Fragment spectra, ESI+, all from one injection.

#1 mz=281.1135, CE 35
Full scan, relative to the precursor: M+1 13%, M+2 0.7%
83.0605|5 (C4H7N2+), 84.0445|12 (C4H6NO+), 101.0711|5 (C4H9N2O+), 107.0493|36 (C7H7O+), 129.0660|17 (C5H9N2O2+), 130.0500|100 (C5H8NO3+), 131.0531|5, 147.0766|20 (C5H11N2O3+), 152.0707|16 (C8H10NO2+)
Assignment: Level 3: related to the [M+H]+ ion of a known compound, NC(=O)CCC(NC(=O)CCc1ccccc1)C(=O)O, with +O -CH2 (+1.9793 Da). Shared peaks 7, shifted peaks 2. So [M+H]+ of C13H16N2O5. RT = 3.8 min

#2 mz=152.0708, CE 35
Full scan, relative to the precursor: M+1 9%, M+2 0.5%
110.0601|46 (C6H8NO+ (C2H2O lost)), 111.0634|3, 152.0707|100 (precursor)
Assignment: Ion formula C8H10NO2+; adduct and structure open. Possibly formed in the source. RT = 3.8 min

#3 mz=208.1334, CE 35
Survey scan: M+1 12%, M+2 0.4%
58.0652|1, 60.0808|15 (C3H10N+ protonated trimethylamine), 103.0543|4, 107.0493|7 (C7H7O+), 131.0492|28 (C9H7O+ (C3H11NO lost)), 132.0529|3, 149.0599|12 (C9H9O2+ (C3H9N lost)), 150.0632|1, 208.1334|100 (precursor)
Assignment: Neutral formula C12H17NO2 ([M+H]+); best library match Phenylalanine betaine, SMILES C[N+](C)(C)C(Cc1ccccc1)C(=O)[O-]. Isomers are not excluded. Belongs to Carboxylic acids and derivatives. RT = 3.8 min

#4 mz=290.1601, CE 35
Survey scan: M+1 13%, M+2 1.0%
60.0808|31 (C3H10N+), 85.0285|100 (C4H5O2+), 101.0598|15 (C5H9O2+), 111.0441|68 (C6H7O2+), 129.0547|48 (C6H9O3+), 144.1021|10 (C7H14NO2+), 147.0653|4, 213.0760|49 (C10H13O5+ (C3H11NO lost)), 214.0793|6, 231.0866|20 (C10H15O6+ (C3H9N lost)), 290.1602|83 (precursor)
Assignment: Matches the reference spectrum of CAR 6:1;O2: C13H23NO6, ion [M+H]+. Only the carbons, unsaturation and extra oxygens of the chain are known. Class: acylcarnitine. RT = 3.8 min

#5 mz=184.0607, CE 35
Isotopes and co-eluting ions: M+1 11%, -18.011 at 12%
72.0445|5 (C3H6NO+), 96.0445|7 (C5H6NO+ (C3H4O3 lost)), 125.0234|100 (C6H5O3+ (C2H5NO lost)), 126.0267|6, 126.0915|10, 166.0500|8 (C8H8NO3+ (H2O lost)), 184.0606|57 (precursor)
Assignment: Ion formula C8H10NO4+; adduct and structure open. Class: Furans. RT = 3.9 min

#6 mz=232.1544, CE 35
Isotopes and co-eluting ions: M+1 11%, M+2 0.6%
60.0808|11 (C3H10N+), 85.0285|100 (C4H5O2+), 173.0810|21 (C8H13O4+ (C3H9N lost)), 232.1547|32 (precursor)
Assignment: CAR 4:0, C11H21NO4, [M+H]+ (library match). The spectrum gives chain length, not branching or attachment site. Belongs to acylcarnitine. RT = 3.9 min

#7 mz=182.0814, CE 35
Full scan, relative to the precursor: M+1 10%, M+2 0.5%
108.0445|100 (C6H6NO+ (C3H6O2 lost)), 109.0478|6, 140.0707|21 (C7H10NO2+ (C2H2O lost)), 150.0549|6 (C8H8NO2+ (CH4O lost)), 182.0813|65 (precursor)
Assignment: Ion formula C9H12NO3+; adduct and structure open. RT = 4.0 min

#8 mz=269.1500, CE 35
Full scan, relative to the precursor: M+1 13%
81.0699|14 (C6H9+), 84.0445|37 (C4H6NO+), 95.0856|32 (C7H11+), 101.0710|40 (C4H9N2O+), 123.0806|52 (C8H11O+), 129.0660|11 (C5H9N2O2+), 130.0500|100 (C5H8NO3+), 140.1071|16 (C8H14NO+), 147.0765|20 (C5H11N2O3+), 252.1234|8 (C13H18NO4+ (NH3 lost)), 269.1503|10 (precursor)
Assignment: C13H21N2O4+; most likely C13H20N2O4 as [M+H]+. No structure assigned. Class: Carboxylic acids and derivatives. RT = 4.0 min

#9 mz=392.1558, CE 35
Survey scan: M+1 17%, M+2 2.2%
85.0285|5 (C4H5O2+), 137.0598|100 (C8H9O2+), 138.0633|8, 141.0184|11 (C6H5O4+), 163.0755|4 (C10H11O2+), 181.0861|5 (C10H13O3+)
Assignment: C16H26NO10+; most likely C16H22O10 as [M+NH4]+. No structure assigned. Class: Organooxygen compounds. RT = 4.0 min

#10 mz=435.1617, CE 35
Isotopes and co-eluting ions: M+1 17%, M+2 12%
61.0397|100, 137.0599|43 (C8H9O2+)
Assignment: Formula C17H26N2O11 ([M+H]+), rings plus double bonds: 6. No structure assigned. RT = 4.0 min

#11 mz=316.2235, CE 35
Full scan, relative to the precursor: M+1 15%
85.0284|4 (C4H5O2+), 100.0758|100 (C5H10NO+), 144.1020|12 (C7H14NO2+), 153.0549|4 (C8H9O3+), 171.1493|12 (C9H19N2O+), 200.1283|21 (C10H18NO3+), 260.1971|5 (C12H26N3O3+ (C3H4O lost)), 299.1966|5 (C15H27N2O4+ (NH3 lost)), 316.2234|76 (precursor)
Assignment: C15H30N3O4+; most likely C15H29N3O4 as [M+H]+. No structure assigned. RT = 4.1 min

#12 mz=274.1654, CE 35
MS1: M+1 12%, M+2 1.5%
60.0808|16 (C3H10N+), 85.0285|66 (C4H5O2+), 113.0598|100 (C6H9O2+), 114.0630|4, 131.0705|10 (C6H11O3+), 144.1022|6 (C7H14NO2+), 215.0917|21 (C10H15O5+ (C3H9N lost)), 274.1653|62 (precursor)
Assignment: Level 3: CAR 6:1;O | C13H23NO5 | [M+H]+. RT = 4.1 min

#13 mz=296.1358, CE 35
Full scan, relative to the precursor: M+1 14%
60.0444|18 (C2H6NO+), 69.0699|9 (C5H9+), 75.0441|7 (C3H7O2+), 84.0809|99 (C5H10N+), 85.0648|17 (C5H9O+), 86.0967|26 (C5H12N+), 100.0758|80 (C5H10NO+), 102.0915|11 (C5H12NO+), 110.0714|10 (C5H8N3+), 110.0965|11 (C7H12N+), 114.0662|8 (C4H8N3O+), 123.0808|8 (C8H11O+), 126.0551|100 (C6H8NO2+), 126.0914|53 (C7H12NO+), 128.1070|16 (C7H14NO+), 130.0864|98 (C6H12NO2+), 131.0528|7, 131.0900|6, 136.0617|24 (C5H6N5+), 148.1126|8 (C10H14N+), 150.0775|29 (C6H8N5+), 151.0745|6, 151.0813|18, 152.0820|6, 154.0865|15 (C8H12NO2+), 169.1339|48 (C9H17N2O+), 172.0971|22 (C8H14NO3+), 192.1022|25, 194.1174|8, 209.1289|15 (C11H17N2O2+ (CHN3O2 lost)), 210.1129|13, 251.1392|7, 253.1548|10, 255.1339|66, 256.1371|10, 279.1337|10 (C12H17N5O3+•)
Assignment: Ion formula C12H18N5O4+; adduct and structure open. Possibly formed in the source. RT = 4.1 min

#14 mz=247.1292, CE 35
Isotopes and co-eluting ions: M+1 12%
70.0288|40 (C3H4NO+), 74.0237|15 (C2H4NO2+), 86.0965|100 (C5H12N+), 87.0998|6, 88.0393|5 (C3H6NO2+), 132.1020|47 (C6H14NO2+), 155.1181|10 (C8H15N2O+ (C2H4O4 lost)), 201.1236|53 (C9H17N2O3+ (CH2O2 lost)), 202.1276|6, 247.1294|7 (precursor)
Assignment: C10H19N2O5+; most likely C10H18N2O5 as [M+H]+. No structure assigned. RT = 4.1 min.
Structure candidates for C10H18N2O5 [M+H]+, most likely first: beta-Aspartylleucine, CC(C)CC(NC(=O)CC(N)C(=O)O)C(=O)O 0.43; Asp-Ile, CCC(C)C(NC(=O)C(N)CC(=O)O)C(=O)O 0.03; not listed 0.54

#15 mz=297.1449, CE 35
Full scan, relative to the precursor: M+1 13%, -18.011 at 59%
60.0444|2 (C2H6NO+), 72.0445|1 (C3H6NO+), 84.0809|12 (C5H10N+), 85.0648|2 (C5H9O+), 86.0964|3 (C5H12N+), 100.0758|10 (C5H10NO+), 110.0713|1, 110.0965|3 (C7H12N+), 123.0804|1 (C8H11O+), 126.0550|11 (C6H8NO2+), 126.0914|6 (C7H12NO+), 128.1070|2 (C7H14NO+), 130.0864|9 (C6H12NO2+), 131.0900|1, 132.9179|1, 136.0619|5, 150.0774|2, 152.0823|2 (C9H12O2+•), 154.0863|3 (C8H12NO2+), 169.1338|5 (C9H17N2O+), 172.0972|2 (C8H14NO3+), 180.0769|2, 192.1021|10 (C11H14NO2+), 193.1057|2, 208.0070|1, 209.1289|2 (C11H17N2O2+ (C3H4O3 lost)), 210.1126|2 (C11H16NO3+ (C3H5NO2 lost)), 210.1600|1, 234.2318|1, 252.1713|1, 253.1544|2 (C13H21N2O3+ (CO2 lost)), 255.1342|12 (C12H19N2O4+ (C2H2O lost)), 256.1382|1, 279.1328|1, 280.1546|1, 297.1448|100 (precursor)
Assignment: C14H21N2O5+; most likely C14H20N2O5 as [M+H]+. No structure assigned. Class: Carboxylic acids and derivatives. RT = 4.1 min.
Structure candidates for C14H20N2O5 [M+H]+, most likely first: CC(=O)NC(CCCCn1cc(O)c(=O)cc1C)C(=O)O (in silico) 0.11; CC(=O)NC(CCCCn1ccc(=O)c(O)c1C)C(=O)O (in silico) 0.07; not listed 0.82

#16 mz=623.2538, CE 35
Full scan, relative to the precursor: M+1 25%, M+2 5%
180.0882|100 (C7H10N5O+), 181.0921|7
Assignment: Ion formula C24H35N10O10+; adduct and structure open. Class: Purine nucleosides. RT = 4.1 min.
Structure candidates for C12H17N5O5 [2M+H]+, most likely first: N2,N2-Dimethylguanosine, CN(C)c1nc2c(ncn2C2OC(CO)C(O)C2O)c(=O)[nH]1 0.30; not listed 0.70

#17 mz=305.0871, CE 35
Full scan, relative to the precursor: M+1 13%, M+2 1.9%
85.0285|5 (C4H5O2+), 129.0547|100 (C6H9O3+), 130.0581|7, 141.0183|10 (C6H5O4+)
Assignment: C12H17O9+; most likely C12H16O9 as [M+H]+. No structure assigned. Class: Organooxygen compounds. RT = 4.1 min.
Structure candidates for C12H16O9 [M+H]+, most likely first: CC1=C(OC2OC(C(=O)O)C(O)C(O)C2O)C(=O)C(C)O1 (in silico) 0.16; not listed 0.84

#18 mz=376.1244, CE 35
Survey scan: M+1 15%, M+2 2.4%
165.0547|100 (C9H9O3+), 166.0581|10, 183.0654|33 (C9H11O4+), 184.0688|4
Assignment: C15H22NO10+; most likely C15H18O10 as [M+NH4]+. No structure assigned. Class: Organooxygen compounds. RT = 4.1 min.
Structure candidates for C15H18O10 [M+NH4]+, most likely first: O=C(O)CCc1cc(O)cc(OC2OC(C(=O)O)C(O)C(O)C2O)c1 0.08; O=C(CCc1cc(O)cc(O)c1)OC1OC(C(=O)O)C(O)C(O)C1O (in silico) 0.03; not listed 0.89

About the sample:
Mass spectrometer: Thermo Orbitrap Exploris 480
Study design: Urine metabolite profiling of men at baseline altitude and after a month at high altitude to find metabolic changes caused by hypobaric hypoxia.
Sample: run type: pooled QC; chromatography: Reversed phase; ACQUITY UPLC HSS C18 (100 x 2.1mm,1.8um); sample source: Solvent Mixture; material: Urine
Project: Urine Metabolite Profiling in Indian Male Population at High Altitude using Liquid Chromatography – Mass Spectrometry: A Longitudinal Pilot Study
